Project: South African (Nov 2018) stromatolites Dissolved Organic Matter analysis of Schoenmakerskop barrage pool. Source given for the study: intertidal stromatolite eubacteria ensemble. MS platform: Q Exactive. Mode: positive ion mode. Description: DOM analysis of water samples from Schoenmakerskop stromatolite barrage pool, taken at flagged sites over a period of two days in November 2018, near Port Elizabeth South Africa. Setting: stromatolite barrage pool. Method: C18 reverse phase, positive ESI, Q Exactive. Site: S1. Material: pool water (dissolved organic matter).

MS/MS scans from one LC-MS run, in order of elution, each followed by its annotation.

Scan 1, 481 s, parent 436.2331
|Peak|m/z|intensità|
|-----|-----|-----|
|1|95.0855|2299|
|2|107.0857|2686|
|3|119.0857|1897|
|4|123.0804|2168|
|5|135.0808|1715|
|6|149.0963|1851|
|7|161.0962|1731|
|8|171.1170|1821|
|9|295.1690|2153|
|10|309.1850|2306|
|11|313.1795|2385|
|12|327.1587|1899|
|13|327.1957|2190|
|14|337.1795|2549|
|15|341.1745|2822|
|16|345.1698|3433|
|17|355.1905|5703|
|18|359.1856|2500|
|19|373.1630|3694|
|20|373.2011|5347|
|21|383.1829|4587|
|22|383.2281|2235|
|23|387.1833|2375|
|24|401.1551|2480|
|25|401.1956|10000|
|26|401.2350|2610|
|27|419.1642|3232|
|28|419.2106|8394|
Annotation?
Likely formula C23H30O7 ([M+NH4]+, ion C23H34NO7+).
Assigned peaks: m/z 95.0855 C7H11+; m/z 107.0857 C8H11+; m/z 119.0857 C9H11+; m/z 123.0804 C8H11O+; m/z 135.0808 C9H11O+; m/z 149.0963 C10H13O+; m/z 161.0962 C11H13O+; m/z 171.1170 C13H15+; m/z 295.1690 C20H23O2+; m/z 309.1850 C21H25O2+; m/z 313.1795 C20H25O3+; m/z 327.1587 C20H23O4+; m/z 327.1957 C21H27O3+; m/z 337.1795 C22H25O3+; m/z 341.1745 C21H25O4+; m/z 345.1698 C20H25O5+; m/z 355.1905 C22H27O4+; m/z 359.1856 C21H27O5+; m/z 373.2011 C22H29O5+; m/z 401.1956 C23H29O6+

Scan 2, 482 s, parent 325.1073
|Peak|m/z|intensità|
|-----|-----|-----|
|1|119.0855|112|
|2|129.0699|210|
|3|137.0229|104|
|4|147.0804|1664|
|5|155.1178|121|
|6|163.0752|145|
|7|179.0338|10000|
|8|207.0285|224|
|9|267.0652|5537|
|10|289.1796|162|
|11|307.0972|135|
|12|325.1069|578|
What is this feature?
Likely formula C19H16O5 ([M+H]+, ion C19H17O5+). Likely class: Coumarins and derivatives.
Possible structures for C19H16O5 [M+H]+ (probability): 6-hydroxywarfarin, CC(=O)CC(c1ccccc1)c1c(O)c2cc(O)ccc2oc1=O (46%); 7-Hydroxywarfarin, CC(=O)CC(c1ccccc1)c1c(O)c2ccc(O)cc2oc1=O (25%); R-8-Hydroxywarfarin, CC(=O)CC(c1ccccc1)c1c(O)c2cccc(O)c2oc1=O (17%); not listed (12%)
Assigned peaks: m/z 147.0804 C10H11O+; m/z 179.0338 C9H7O4+; m/z 267.0652 C16H11O4+; m/z 325.1069 C19H17O5+ precursor

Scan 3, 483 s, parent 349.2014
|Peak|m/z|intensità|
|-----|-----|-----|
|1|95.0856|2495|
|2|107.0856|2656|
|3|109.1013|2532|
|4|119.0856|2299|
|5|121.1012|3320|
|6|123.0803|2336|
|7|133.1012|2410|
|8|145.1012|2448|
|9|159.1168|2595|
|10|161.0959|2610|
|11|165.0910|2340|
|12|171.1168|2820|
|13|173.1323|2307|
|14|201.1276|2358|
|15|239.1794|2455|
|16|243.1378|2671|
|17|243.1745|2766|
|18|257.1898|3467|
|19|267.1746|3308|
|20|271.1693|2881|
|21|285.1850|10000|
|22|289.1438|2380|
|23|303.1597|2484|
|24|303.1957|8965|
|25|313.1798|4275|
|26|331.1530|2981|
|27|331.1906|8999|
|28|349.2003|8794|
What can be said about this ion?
Likely formula C20H28O5 ([M+H]+, ion C20H29O5+).
Assigned peaks: m/z 95.0856 C7H11+; m/z 107.0856 C8H11+; m/z 109.1013 C8H13+; m/z 119.0856 C9H11+; m/z 121.1012 C9H13+; m/z 123.0803 C8H11O+; m/z 133.1012 C10H13+; m/z 145.1012 C11H13+; m/z 159.1168 C12H15+; m/z 161.0959 C11H13O+; m/z 165.0910 C10H13O2+; m/z 171.1168 C13H15+; m/z 173.1323 C13H17+; m/z 201.1276 C14H17O+; m/z 239.1794 C18H23+; m/z 243.1378 C16H19O2+; m/z 243.1745 C17H23O+; m/z 257.1898 C18H25O+; m/z 267.1746 C19H23O+; m/z 271.1693 C18H23O2+; m/z 285.1850 C19H25O2+; m/z 289.1438 C17H21O4+; m/z 303.1597 C18H23O4+; m/z 303.1957 C19H27O3+; m/z 313.1798 C20H25O3+; m/z 331.1906 C20H27O4+; m/z 349.2003 C20H29O5+ precursor

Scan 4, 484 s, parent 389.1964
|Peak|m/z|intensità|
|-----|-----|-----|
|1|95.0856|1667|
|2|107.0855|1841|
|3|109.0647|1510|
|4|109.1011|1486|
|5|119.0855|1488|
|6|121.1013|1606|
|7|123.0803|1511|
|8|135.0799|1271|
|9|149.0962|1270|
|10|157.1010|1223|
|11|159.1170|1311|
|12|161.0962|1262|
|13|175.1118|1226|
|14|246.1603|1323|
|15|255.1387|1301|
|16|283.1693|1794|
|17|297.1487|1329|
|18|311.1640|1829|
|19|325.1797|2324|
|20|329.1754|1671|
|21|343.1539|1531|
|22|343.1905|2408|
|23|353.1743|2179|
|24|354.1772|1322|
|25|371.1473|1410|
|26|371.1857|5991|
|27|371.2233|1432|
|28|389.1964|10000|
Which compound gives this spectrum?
Ion formula C22H29O6+; adduct and structure open.
Assigned peaks: m/z 95.0856 C7H11+; m/z 107.0855 C8H11+; m/z 109.0647 C7H9O+; m/z 109.1011 C8H13+; m/z 119.0855 C9H11+; m/z 121.1013 C9H13+; m/z 123.0803 C8H11O+; m/z 135.0799 C9H11O+; m/z 149.0962 C10H13O+; m/z 157.1010 C12H13+; m/z 159.1170 C12H15+; m/z 161.0962 C11H13O+; m/z 175.1118 C12H15O+; m/z 255.1387 C17H19O2+; m/z 283.1693 C19H23O2+; m/z 297.1487 C19H21O3+; m/z 311.1640 C20H23O3+; m/z 325.1797 C21H25O3+; m/z 329.1754 C20H25O4+; m/z 343.1539 C20H23O5+; m/z 343.1905 C21H27O4+; m/z 353.1743 C22H25O4+; m/z 371.1857 C22H27O5+; m/z 389.1964 C22H29O6+ precursor

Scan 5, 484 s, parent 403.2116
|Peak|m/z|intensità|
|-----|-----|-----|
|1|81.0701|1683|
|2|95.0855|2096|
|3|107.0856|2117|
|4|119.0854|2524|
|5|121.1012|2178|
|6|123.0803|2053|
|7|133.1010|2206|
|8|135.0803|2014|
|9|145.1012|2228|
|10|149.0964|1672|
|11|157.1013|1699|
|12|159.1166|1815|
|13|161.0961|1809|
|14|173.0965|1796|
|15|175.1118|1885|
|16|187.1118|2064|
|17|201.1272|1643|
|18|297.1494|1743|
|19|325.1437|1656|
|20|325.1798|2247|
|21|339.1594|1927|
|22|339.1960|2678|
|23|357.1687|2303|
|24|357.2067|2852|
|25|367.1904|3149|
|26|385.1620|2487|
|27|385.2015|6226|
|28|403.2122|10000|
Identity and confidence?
Ion formula C23H31O6+; adduct and structure open.
Assigned peaks: m/z 81.0701 C6H9+; m/z 95.0855 C7H11+; m/z 107.0856 C8H11+; m/z 119.0854 C9H11+; m/z 121.1012 C9H13+; m/z 123.0803 C8H11O+; m/z 133.1010 C10H13+; m/z 135.0803 C9H11O+; m/z 145.1012 C11H13+; m/z 149.0964 C10H13O+; m/z 157.1013 C12H13+; m/z 159.1166 C12H15+; m/z 161.0961 C11H13O+; m/z 173.0965 C12H13O+; m/z 175.1118 C12H15O+; m/z 187.1118 C13H15O+; m/z 201.1272 C14H17O+; m/z 297.1494 C19H21O3+; m/z 325.1437 C20H21O4+; m/z 325.1798 C21H25O3+; m/z 339.1594 C21H23O4+; m/z 339.1960 C22H27O3+; m/z 357.1687 C21H25O5+; m/z 357.2067 C22H29O4+; m/z 367.1904 C23H27O4+; m/z 385.2015 C23H29O5+; m/z 403.2122 C23H31O6+ precursor

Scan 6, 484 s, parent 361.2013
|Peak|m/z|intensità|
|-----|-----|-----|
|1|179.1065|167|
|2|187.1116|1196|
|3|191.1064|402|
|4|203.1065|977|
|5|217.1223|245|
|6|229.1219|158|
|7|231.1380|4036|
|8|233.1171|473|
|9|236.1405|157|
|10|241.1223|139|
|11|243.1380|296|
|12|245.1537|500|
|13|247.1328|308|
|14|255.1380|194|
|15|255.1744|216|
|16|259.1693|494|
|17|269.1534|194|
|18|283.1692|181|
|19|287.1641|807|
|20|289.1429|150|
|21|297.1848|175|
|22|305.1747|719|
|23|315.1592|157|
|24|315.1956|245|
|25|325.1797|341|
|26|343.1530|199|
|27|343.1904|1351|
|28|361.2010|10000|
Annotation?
Ion formula C21H29O5+; adduct and structure open.
Assigned peaks: m/z 179.1065 C11H15O2+; m/z 187.1116 C13H15O+; m/z 191.1064 C12H15O2+; m/z 203.1065 C13H15O2+; m/z 217.1223 C14H17O2+; m/z 231.1380 C15H19O2+; m/z 233.1171 C14H17O3+; m/z 243.1380 C16H19O2+; m/z 245.1537 C16H21O2+; m/z 247.1328 C15H19O3+; m/z 255.1380 C17H19O2+; m/z 255.1744 C18H23O+; m/z 259.1693 C17H23O2+; m/z 269.1534 C18H21O2+; m/z 283.1692 C19H23O2+; m/z 287.1641 C18H23O3+; m/z 297.1848 C20H25O2+; m/z 305.1747 C18H25O4+; m/z 315.1956 C20H27O3+; m/z 325.1797 C21H25O3+; m/z 343.1904 C21H27O4+; m/z 361.2010 C21H29O5+ precursor

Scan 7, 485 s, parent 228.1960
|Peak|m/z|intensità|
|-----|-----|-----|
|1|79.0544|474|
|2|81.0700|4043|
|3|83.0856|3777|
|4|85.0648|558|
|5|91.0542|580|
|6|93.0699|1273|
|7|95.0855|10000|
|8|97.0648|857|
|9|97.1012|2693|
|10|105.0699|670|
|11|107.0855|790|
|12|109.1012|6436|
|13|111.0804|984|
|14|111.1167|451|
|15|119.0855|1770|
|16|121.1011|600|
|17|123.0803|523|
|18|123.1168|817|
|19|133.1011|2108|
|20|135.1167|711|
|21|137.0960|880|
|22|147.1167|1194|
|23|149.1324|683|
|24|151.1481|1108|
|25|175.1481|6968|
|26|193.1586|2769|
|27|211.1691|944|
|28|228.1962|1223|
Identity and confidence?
Ion formula C13H26NO2+; adduct and structure open. Likely class: Fatty Acyls.
Assigned peaks: m/z 79.0544 C6H7+; m/z 81.0700 C6H9+; m/z 83.0856 C6H11+; m/z 85.0648 C5H9O+; m/z 91.0542 C7H7+; m/z 93.0699 C7H9+; m/z 95.0855 C7H11+; m/z 97.0648 C6H9O+; m/z 97.1012 C7H13+; m/z 105.0699 C8H9+; m/z 107.0855 C8H11+; m/z 109.1012 C8H13+; m/z 111.0804 C7H11O+; m/z 111.1167 C8H15+; m/z 119.0855 C9H11+; m/z 121.1011 C9H13+; m/z 123.0803 C8H11O+; m/z 123.1168 C9H15+; m/z 133.1011 C10H13+; m/z 135.1167 C10H15+; m/z 147.1167 C11H15+; m/z 149.1324 C11H17+; m/z 151.1481 C11H19+; m/z 175.1481 C13H19+; m/z 193.1586 C13H21O+; m/z 211.1691 C13H23O2+; m/z 228.1962 C13H26NO2+ precursor

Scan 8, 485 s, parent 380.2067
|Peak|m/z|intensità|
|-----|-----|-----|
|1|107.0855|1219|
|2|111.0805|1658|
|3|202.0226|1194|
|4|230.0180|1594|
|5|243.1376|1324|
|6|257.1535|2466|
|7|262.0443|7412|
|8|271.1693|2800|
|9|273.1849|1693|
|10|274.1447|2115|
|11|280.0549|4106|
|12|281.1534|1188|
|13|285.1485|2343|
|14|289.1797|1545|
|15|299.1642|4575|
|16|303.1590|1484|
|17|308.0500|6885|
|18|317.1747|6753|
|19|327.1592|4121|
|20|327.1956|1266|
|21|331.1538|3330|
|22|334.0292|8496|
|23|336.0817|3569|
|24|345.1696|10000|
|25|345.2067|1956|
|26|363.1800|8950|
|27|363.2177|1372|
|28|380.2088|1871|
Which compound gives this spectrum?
Likely formula C20H26O6 ([M+NH4]+, ion C20H30NO6+).
Assigned peaks: m/z 107.0855 C8H11+; m/z 111.0805 C7H11O+; m/z 243.1376 C16H19O2+; m/z 257.1535 C17H21O2+; m/z 271.1693 C18H23O2+; m/z 273.1849 C18H25O2+; m/z 281.1534 C19H21O2+; m/z 285.1485 C18H21O3+; m/z 289.1797 C18H25O3+; m/z 299.1642 C19H23O3+; m/z 303.1590 C18H23O4+; m/z 317.1747 C19H25O4+; m/z 327.1592 C20H23O4+; m/z 331.1538 C19H23O5+; m/z 345.1696 C20H25O5+; m/z 363.1800 C20H27O6+; m/z 380.2088 C20H30NO6+ precursor
